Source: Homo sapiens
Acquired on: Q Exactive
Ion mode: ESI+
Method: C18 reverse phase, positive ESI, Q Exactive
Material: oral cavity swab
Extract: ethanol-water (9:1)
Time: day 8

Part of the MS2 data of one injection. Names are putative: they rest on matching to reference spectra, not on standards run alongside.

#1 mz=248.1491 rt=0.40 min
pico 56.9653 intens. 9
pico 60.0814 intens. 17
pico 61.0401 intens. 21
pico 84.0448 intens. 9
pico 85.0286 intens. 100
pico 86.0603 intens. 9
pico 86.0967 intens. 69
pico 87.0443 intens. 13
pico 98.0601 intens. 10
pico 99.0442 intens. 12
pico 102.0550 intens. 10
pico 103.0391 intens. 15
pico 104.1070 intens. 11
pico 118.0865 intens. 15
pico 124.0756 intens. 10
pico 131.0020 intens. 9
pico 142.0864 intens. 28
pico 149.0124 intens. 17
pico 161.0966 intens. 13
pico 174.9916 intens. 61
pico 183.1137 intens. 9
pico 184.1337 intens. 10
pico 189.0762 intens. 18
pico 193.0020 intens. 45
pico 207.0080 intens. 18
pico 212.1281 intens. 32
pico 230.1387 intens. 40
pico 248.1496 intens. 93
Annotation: acylcarnitine; CAR 4:0;O; C11H21NO5; [M+H]+.
Peaks:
  248.1496 = C11H22NO5+ precursor
  230.1387 = C11H20NO4+
  212.1281 = C11H18NO3+
  189.0762 = C8H13O5+
  184.1337 = C10H18NO2+
  142.0864 = C7H12NO2+
  124.0756 = C7H10NO+
  118.0865 = C5H12NO2+
  104.1070 = C5H14NO+
  103.0391 = C4H7O3+
  102.0550 = C4H8NO2+
  99.0442 = C5H7O2+
  98.0601 = C5H8NO+
  87.0443 = C4H7O2+
  86.0967 = C5H12N+
  86.0603 = C4H8NO+
  85.0286 = C4H5O2+
  84.0448 = C4H6NO+
  60.0814 = C3H10N+

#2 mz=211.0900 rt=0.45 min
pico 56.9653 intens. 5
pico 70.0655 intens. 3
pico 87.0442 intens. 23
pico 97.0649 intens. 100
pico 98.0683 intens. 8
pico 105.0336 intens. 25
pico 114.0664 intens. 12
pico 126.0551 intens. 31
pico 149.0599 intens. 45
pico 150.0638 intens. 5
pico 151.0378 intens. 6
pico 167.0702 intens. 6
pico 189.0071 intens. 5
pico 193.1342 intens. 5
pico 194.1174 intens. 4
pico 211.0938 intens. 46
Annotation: No annotation.

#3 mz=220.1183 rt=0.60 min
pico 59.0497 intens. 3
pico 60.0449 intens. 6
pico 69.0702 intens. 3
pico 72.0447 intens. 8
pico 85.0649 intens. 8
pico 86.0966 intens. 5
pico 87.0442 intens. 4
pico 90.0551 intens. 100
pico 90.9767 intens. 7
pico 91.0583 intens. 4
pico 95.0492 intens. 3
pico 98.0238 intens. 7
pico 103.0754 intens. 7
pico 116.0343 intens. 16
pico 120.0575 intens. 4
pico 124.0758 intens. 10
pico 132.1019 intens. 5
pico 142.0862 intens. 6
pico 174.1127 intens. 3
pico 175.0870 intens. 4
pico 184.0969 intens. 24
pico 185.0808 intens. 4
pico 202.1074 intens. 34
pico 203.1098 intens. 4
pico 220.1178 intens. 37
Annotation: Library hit: pantothenic acid; C9H17NO5; [M+H]+; C(CC(=O)O)NC(=O)C(O)C(C)(C)CO.
Peaks:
  220.1178 = C9H18NO5+ precursor
  202.1074 = C9H16NO4+
  184.0969 = C9H14NO3+
  174.1127 = C8H16NO3+
  142.0862 = C7H12NO2+
  124.0758 = C7H10NO+
  116.0343 = C4H6NO3+ from *C(=O)NCCC(=O)O
  103.0754 = C5H11O2+ from *C(O)C(C)(C)CO
  98.0238 = C4H4NO2+
  95.0492 = C6H7O+
  90.0551 = C3H8NO2+
  86.0966 = C5H12N+
  85.0649 = C5H9O+
  72.0447 = C3H6NO+
  69.0702 = C5H9+
  59.0497 = C3H7O+

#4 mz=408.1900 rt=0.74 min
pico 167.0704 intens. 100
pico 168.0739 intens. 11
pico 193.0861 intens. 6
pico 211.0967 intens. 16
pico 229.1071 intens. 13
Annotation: C17H30NO10+; most likely C17H26O10 as [M+NH4]+. No structure assigned. Confidence 0.95.
Structure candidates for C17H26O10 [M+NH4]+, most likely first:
  COc1cc(CC(O)CO)cc(OC)c1OC1OC(CO)C(O)C(O)C1O 18%
  Todatriol glucoside, COc1cc(CC(O)COC2OC(CO)C(O)C(O)C2O)cc(O)c1OC 7%
  COc1cc(CC(O)COC2OC(CO)C(O)C(O)C2O)cc(OC)c1O 4%
  COc1cc(CC(CO)OC2OC(CO)C(O)C(O)C2O)cc(OC)c1O (in silico) 3%
  something else 68%
Peaks:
  229.1071 = C11H17O5+
  211.0967 = C11H15O4+
  193.0861 = C11H13O3+
  167.0704 = C9H11O3+

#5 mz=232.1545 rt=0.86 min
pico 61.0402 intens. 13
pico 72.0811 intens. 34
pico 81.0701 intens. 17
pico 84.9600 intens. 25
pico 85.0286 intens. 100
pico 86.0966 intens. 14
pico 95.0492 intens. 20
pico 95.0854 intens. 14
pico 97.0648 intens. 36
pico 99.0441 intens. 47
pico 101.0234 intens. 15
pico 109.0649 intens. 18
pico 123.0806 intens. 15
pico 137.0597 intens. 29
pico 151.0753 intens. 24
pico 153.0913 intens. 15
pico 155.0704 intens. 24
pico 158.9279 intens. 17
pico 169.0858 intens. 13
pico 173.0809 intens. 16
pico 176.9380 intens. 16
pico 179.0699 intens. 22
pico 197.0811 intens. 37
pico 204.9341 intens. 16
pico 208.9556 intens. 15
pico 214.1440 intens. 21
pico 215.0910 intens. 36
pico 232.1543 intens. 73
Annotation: [M+H]+ of CAR 4:0, C11H21NO4 (rule-based lipid annotation).
Peaks:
  232.1543 = C11H22NO4+ precursor
  214.1440 = C11H20NO3+
  173.0809 = C8H13O4+
  169.0858 = C9H13O3+
  155.0704 = C8H11O3+
  153.0913 = C9H13O2+
  151.0753 = C9H11O2+
  137.0597 = C8H9O2+
  123.0806 = C8H11O+
  109.0649 = C7H9O+
  101.0234 = C4H5O3+
  99.0441 = C5H7O2+
  97.0648 = C6H9O+
  95.0854 = C7H11+
  95.0492 = C6H7O+
  86.0966 = C5H12N+
  85.0286 = C4H5O2+
  81.0701 = C6H9+
  72.0811 = C4H10N+

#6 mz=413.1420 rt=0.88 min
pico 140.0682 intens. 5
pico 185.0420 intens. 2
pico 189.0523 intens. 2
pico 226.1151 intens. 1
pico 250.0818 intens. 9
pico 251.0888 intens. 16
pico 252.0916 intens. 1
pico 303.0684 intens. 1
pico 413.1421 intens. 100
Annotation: C17H26NaO10+; most likely C17H26O10 as [M+Na]+. No structure assigned. Confidence 0.99.
Structure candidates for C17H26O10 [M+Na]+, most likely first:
  COc1cc(CC(O)CO)cc(OC)c1OC1OC(CO)C(O)C(O)C1O 48%
  something else 52%
Peaks:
  413.1421 = C17H26NaO10+ precursor
  303.0684 = C10H16NaO9+
  251.0888 = C11H16NaO5+
  250.0818 = C11H15NaO5+•
  189.0523 = C9H10NaO3+
  185.0420 = C6H10NaO5+

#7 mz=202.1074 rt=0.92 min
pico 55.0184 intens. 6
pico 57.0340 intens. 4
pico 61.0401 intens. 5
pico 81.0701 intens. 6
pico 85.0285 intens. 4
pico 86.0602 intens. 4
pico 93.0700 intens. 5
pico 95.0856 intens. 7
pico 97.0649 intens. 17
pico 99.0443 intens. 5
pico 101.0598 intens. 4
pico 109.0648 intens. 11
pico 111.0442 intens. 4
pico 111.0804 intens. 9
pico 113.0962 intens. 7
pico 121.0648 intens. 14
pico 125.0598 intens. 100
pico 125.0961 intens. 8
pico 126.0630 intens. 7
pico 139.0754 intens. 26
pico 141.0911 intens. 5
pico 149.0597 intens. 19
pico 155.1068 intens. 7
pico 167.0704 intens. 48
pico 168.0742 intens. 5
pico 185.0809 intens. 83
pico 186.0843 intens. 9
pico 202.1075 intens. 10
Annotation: Composition C9H16NO4+; not identified further. Confidence 1.00.
Peaks:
  202.1075 = C9H16NO4+ precursor
  185.0809 = C9H13O4+
  167.0704 = C9H11O3+
  149.0597 = C9H9O2+
  141.0911 = C8H13O2+
  139.0754 = C8H11O2+
  125.0961 = C8H13O+
  125.0598 = C7H9O2+
  121.0648 = C8H9O+
  113.0962 = C7H13O+
  111.0804 = C7H11O+
  111.0442 = C6H7O2+
  109.0648 = C7H9O+
  101.0598 = C5H9O2+
  99.0443 = C5H7O2+
  97.0649 = C6H9O+
  95.0856 = C7H11+
  93.0700 = C7H9+
  85.0285 = C4H5O2+
  81.0701 = C6H9+
  57.0340 = C3H5O+
  55.0184 = C3H3O+

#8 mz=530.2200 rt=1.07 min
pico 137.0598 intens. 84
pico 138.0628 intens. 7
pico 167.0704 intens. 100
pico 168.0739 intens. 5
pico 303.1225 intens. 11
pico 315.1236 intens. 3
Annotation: C24H36NO12+; most likely C24H32O12 as [M+NH4]+. No structure assigned. Confidence 0.99.
Peaks:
  303.1225 = C17H19O5+
  167.0704 = C9H11O3+
  137.0598 = C8H9O2+

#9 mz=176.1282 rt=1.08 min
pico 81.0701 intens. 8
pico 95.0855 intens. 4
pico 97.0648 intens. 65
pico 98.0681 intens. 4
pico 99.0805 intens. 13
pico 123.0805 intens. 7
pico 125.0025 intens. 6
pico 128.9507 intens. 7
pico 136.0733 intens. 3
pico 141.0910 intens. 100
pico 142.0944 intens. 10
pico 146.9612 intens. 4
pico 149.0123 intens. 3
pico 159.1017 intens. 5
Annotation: C8H18NO3+; most likely C8H14O3 as [M+NH4]+. No structure assigned. Confidence 0.97.
Structure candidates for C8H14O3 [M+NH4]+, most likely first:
  5-ethyl-5-[(1R)-1-hydroxyethyl]oxolan-2-one, CCC1(C(C)O)CCC(=O)O1 5%
  4-ethyl-5-oxohexanoic acid, CCC(CCC(=O)O)C(C)=O 5%
  6-(1-hydroxyethyl)-5-methyloxan-2-one, CC(O)C1OC(=O)CCC1C 4%
  something else 86%
Peaks:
  159.1017 = C8H15O3+
  141.0910 = C8H13O2+
  123.0805 = C8H11O+
  99.0805 = C6H11O+
  97.0648 = C6H9O+
  95.0855 = C7H11+
  81.0701 = C6H9+

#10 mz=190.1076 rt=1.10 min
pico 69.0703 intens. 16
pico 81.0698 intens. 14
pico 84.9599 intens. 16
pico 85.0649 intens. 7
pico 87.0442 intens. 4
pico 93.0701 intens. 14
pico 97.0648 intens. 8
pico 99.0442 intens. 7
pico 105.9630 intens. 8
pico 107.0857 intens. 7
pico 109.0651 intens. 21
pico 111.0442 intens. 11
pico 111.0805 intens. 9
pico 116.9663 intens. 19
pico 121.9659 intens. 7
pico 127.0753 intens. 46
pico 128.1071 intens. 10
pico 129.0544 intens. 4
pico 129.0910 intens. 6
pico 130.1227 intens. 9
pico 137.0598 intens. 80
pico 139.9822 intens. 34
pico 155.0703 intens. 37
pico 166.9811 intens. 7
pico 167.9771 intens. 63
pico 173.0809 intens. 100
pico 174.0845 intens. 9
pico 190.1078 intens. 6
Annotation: C8H16NO4+; most likely C8H12O4 as [M+NH4]+. No structure assigned. Confidence 0.97.
Peaks:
  190.1078 = C8H16NO4+ precursor
  173.0809 = C8H13O4+
  155.0703 = C8H11O3+
  137.0598 = C8H9O2+
  129.0910 = C7H13O2+
  127.0753 = C7H11O2+
  111.0805 = C7H11O+
  111.0442 = C6H7O2+
  109.0651 = C7H9O+
  99.0442 = C5H7O2+
  97.0648 = C6H9O+
  93.0701 = C7H9+
  85.0649 = C5H9O+
  81.0698 = C6H9+
  69.0703 = C5H9+

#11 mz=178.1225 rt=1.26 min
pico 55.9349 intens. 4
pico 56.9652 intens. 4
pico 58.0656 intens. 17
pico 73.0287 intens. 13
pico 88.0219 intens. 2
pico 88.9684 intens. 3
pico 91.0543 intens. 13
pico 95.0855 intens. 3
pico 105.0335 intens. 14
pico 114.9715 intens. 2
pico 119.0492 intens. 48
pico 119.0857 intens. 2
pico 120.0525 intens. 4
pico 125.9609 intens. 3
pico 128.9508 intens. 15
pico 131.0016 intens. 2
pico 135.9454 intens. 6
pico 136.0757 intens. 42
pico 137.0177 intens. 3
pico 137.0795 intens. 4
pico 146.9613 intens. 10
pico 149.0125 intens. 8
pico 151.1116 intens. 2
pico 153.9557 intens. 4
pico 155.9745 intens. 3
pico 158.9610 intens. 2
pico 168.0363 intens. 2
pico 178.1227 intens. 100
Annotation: Composition C11H16NO+; not identified further. Confidence 1.00.
Structure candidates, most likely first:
  Deterenol, CC(C)NCC(O)c1ccc(O)cc1 as [M+H-H2O]+ 16%
  trimethyl(phenacyl)azanium, C[N+](C)(C)CC(=O)c1ccccc1 as [M]+ 9%
  something else 75%
Peaks:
  178.1227 = C11H16NO+ precursor
  136.0757 = C8H10NO+
  119.0857 = C9H11+
  119.0492 = C8H7O+
  105.0335 = C7H5O+
  95.0855 = C7H11+
  91.0543 = C7H7+
  58.0656 = C3H8N+

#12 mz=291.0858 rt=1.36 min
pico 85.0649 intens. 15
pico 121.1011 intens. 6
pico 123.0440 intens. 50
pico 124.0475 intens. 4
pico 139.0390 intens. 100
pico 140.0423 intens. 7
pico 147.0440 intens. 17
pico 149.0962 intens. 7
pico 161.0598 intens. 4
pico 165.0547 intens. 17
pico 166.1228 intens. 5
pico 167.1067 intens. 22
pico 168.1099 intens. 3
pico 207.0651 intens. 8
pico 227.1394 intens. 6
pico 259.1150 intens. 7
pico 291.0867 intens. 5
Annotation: Level 3: C15H14O6 | [M+H]+ | epicatechin or isomer | c1(O)cc(O)c2c(c1)OC(c1ccc(O)c(O)c1)C(O)C2 The isomer 3`,4,4`,5,7-Pentahydroxyflavan (Oc1cc(O)c2c(c1)OC(c1ccc(O)c(O)c1)CC2O) fits about as well.
Peaks:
  291.0867 = C15H15O6+ precursor
  207.0651 = C11H11O4+
  165.0547 = C9H9O3+
  161.0598 = C10H9O2+
  147.0440 = C9H7O2+
  139.0390 = C7H7O3+
  123.0440 = C7H7O2+

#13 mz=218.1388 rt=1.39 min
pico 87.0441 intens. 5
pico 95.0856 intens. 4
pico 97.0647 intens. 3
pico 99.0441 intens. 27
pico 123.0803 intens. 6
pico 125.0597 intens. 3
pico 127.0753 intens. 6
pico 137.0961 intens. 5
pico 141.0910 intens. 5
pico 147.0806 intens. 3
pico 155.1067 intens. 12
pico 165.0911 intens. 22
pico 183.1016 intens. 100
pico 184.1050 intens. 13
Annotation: C10H20NO4+; most likely C10H16O4 as [M+NH4]+. No structure assigned. Confidence 0.99.
Structure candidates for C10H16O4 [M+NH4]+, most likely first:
  6,9-dioxo-decanoic acid, CC(=O)CCC(=O)CCCCC(=O)O 18%
  something else 82%
Peaks:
  183.1016 = C10H15O3+
  165.0911 = C10H13O2+
  155.1067 = C9H15O2+
  141.0910 = C8H13O2+
  137.0961 = C9H13O+
  127.0753 = C7H11O2+
  123.0803 = C8H11O+
  99.0441 = C5H7O2+
  95.0856 = C7H11+
  87.0441 = C4H7O2+

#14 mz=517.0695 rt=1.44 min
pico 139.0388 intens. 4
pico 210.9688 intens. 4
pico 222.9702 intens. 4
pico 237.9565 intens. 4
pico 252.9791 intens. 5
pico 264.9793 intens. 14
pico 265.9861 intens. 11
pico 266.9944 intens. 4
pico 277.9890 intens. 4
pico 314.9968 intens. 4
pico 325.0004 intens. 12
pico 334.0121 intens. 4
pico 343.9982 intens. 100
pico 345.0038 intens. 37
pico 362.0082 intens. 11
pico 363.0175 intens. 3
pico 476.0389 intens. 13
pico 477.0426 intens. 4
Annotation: No confident match or formula.

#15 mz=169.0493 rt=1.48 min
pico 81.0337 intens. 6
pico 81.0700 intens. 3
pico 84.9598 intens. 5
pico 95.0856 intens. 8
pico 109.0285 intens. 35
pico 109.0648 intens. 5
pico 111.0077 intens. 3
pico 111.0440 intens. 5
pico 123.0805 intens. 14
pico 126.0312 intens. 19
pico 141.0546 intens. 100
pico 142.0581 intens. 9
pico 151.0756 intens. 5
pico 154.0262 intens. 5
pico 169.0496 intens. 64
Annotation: C8H9O4+; most likely C8H8O4 as [M+H]+. No structure assigned. Confidence 0.81.
Structure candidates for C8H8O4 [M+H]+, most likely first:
  2,6-Dimethoxyquinone, COC1=CC(=O)C=C(OC)C1=O 30%
  2,5-Dimethoxy-1,4-benzoquinone, COC1=CC(=O)C(OC)=CC1=O 17%
  4,5-dimethoxycyclohexa-3,5-diene-1,2-dione, COC1=CC(=O)C(=O)C=C1OC 9%
  3,5-dimethoxycyclohexa-3,5-diene-1,2-dione, COC1=CC(=O)C(=O)C(OC)=C1 5%
  something else 39%
Peaks:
  169.0496 = C8H9O4+ precursor
  141.0546 = C7H9O3+
  126.0312 = C6H6O3+•
  111.0440 = C6H7O2+
  109.0285 = C6H5O2+
  81.0337 = C5H5O+

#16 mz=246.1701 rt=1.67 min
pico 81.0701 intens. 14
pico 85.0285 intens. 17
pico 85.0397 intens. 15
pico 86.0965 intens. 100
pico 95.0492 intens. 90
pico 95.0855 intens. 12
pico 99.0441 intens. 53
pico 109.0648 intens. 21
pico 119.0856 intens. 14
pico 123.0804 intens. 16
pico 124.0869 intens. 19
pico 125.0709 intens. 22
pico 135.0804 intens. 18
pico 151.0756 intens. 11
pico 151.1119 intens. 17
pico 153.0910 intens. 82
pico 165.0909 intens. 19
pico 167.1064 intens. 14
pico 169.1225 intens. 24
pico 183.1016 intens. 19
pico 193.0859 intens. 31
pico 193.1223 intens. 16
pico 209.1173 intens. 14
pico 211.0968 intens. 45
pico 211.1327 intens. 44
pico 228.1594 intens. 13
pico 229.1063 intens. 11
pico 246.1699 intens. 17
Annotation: Composition C12H24NO4+; not identified further. Confidence 0.98.
Peaks:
  246.1699 = C12H24NO4+ precursor
  228.1594 = C12H22NO3+
  211.1327 = C12H19O3+
  193.1223 = C12H17O2+
  183.1016 = C10H15O3+
  169.1225 = C10H17O2+
  167.1064 = C10H15O2+
  165.0909 = C10H13O2+
  153.0910 = C9H13O2+
  151.1119 = C10H15O+
  151.0756 = C9H11O2+
  135.0804 = C9H11O+
  123.0804 = C8H11O+
  119.0856 = C9H11+
  109.0648 = C7H9O+
  99.0441 = C5H7O2+
  95.0855 = C7H11+
  95.0492 = C6H7O+
  85.0285 = C4H5O2+
  81.0701 = C6H9+

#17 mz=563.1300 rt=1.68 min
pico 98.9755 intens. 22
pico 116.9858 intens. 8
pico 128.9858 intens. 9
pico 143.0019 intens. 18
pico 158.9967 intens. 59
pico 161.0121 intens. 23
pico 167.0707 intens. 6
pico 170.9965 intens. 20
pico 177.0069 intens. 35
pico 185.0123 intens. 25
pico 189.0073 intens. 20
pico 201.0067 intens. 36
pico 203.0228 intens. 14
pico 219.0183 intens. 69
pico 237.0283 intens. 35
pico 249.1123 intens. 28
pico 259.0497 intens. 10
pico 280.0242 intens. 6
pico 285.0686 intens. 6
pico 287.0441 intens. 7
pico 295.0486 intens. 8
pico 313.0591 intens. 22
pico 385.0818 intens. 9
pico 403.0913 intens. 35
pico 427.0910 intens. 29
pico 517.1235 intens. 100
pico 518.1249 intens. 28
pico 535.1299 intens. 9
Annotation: Unknown.

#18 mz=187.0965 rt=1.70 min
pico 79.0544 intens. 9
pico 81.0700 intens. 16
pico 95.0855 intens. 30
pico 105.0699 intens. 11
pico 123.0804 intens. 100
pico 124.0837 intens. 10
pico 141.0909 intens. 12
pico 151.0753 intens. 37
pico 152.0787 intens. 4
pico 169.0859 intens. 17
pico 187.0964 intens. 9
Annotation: Composition C9H15O4+; not identified further. Confidence 1.00.
Peaks:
  187.0964 = C9H15O4+ precursor
  169.0859 = C9H13O3+
  151.0753 = C9H11O2+
  141.0909 = C8H13O2+
  123.0804 = C8H11O+
  105.0699 = C8H9+
  95.0855 = C7H11+
  81.0700 = C6H9+
  79.0544 = C6H7+

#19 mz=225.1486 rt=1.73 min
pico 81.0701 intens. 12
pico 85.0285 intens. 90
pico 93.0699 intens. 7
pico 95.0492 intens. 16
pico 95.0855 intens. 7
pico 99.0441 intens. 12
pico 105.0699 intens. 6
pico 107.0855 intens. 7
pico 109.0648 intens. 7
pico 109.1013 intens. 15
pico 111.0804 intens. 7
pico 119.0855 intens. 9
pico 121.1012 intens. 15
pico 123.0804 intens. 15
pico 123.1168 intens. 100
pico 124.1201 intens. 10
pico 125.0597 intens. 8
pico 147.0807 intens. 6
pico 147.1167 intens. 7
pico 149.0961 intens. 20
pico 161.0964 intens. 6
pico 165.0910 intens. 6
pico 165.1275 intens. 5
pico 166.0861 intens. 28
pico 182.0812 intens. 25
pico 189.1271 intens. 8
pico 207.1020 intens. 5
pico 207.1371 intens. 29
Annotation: Composition C13H21O3+; not identified further. Confidence 1.00.
Peaks:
  207.1371 = C13H19O2+
  189.1271 = C13H17O+
  165.1275 = C11H17O+
  165.0910 = C10H13O2+
  161.0964 = C11H13O+
  149.0961 = C10H13O+
  147.1167 = C11H15+
  147.0807 = C10H11O+
  125.0597 = C7H9O2+
  123.1168 = C9H15+
  123.0804 = C8H11O+
  121.1012 = C9H13+
  119.0855 = C9H11+
  111.0804 = C7H11O+
  109.1013 = C8H13+
  109.0648 = C7H9O+
  107.0855 = C8H11+
  105.0699 = C8H9+
  99.0441 = C5H7O2+
  95.0855 = C7H11+
  95.0492 = C6H7O+
  93.0699 = C7H9+
  85.0285 = C4H5O2+
  81.0701 = C6H9+

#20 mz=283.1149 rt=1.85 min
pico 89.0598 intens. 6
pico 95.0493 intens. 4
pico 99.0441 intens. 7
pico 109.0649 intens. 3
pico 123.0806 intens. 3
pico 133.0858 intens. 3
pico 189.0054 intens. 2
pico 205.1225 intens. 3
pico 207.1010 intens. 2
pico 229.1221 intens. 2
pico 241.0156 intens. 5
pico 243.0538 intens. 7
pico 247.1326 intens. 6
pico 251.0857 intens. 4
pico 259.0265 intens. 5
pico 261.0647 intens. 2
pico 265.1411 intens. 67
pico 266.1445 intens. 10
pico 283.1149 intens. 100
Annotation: No confident match or formula.

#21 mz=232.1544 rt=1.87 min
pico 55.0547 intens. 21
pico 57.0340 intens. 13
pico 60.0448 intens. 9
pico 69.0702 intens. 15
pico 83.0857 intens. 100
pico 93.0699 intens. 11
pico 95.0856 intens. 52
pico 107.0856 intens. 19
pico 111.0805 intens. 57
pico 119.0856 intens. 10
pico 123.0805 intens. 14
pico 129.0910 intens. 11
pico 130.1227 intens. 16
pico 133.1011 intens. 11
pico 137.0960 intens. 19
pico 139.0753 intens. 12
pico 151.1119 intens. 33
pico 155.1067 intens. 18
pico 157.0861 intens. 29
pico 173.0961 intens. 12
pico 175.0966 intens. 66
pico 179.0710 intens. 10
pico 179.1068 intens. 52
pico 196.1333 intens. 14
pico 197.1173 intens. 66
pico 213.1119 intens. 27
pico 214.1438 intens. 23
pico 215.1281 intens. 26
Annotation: Composition C11H22NO4+; not identified further. Confidence 1.00.
Peaks:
  215.1281 = C11H19O4+
  214.1438 = C11H20NO3+
  197.1173 = C11H17O3+
  196.1333 = C11H18NO2+
  179.1068 = C11H15O2+
  175.0966 = C8H15O4+
  157.0861 = C8H13O3+
  155.1067 = C9H15O2+
  151.1119 = C10H15O+
  139.0753 = C8H11O2+
  137.0960 = C9H13O+
  133.1011 = C10H13+
  129.0910 = C7H13O2+
  123.0805 = C8H11O+
  119.0856 = C9H11+
  111.0805 = C7H11O+
  107.0856 = C8H11+
  95.0856 = C7H11+
  93.0699 = C7H9+
  83.0857 = C6H11+
  69.0702 = C5H9+
  57.0340 = C3H5O+
  55.0547 = C4H7+

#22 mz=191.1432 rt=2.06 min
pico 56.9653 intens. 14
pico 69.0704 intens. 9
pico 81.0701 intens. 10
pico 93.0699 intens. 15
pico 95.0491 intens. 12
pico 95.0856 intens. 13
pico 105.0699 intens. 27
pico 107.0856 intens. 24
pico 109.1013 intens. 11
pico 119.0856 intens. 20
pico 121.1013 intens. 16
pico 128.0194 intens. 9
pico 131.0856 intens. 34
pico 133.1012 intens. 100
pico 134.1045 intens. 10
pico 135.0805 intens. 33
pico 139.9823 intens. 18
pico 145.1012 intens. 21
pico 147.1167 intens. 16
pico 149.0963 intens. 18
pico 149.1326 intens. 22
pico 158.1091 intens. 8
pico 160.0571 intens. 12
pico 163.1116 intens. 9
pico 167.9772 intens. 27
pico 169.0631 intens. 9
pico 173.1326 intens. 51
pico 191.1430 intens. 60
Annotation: Composition C13H19O+; not identified further. Confidence 1.00.
Peaks:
  191.1430 = C13H19O+ precursor
  173.1326 = C13H17+
  163.1116 = C11H15O+
  149.1326 = C11H17+
  149.0963 = C10H13O+
  147.1167 = C11H15+
  145.1012 = C11H13+
  135.0805 = C9H11O+
  133.1012 = C10H13+
  131.0856 = C10H11+
  121.1013 = C9H13+
  119.0856 = C9H11+
  109.1013 = C8H13+
  107.0856 = C8H11+
  105.0699 = C8H9+
  95.0856 = C7H11+
  95.0491 = C6H7O+
  93.0699 = C7H9+
  81.0701 = C6H9+
  69.0704 = C5H9+
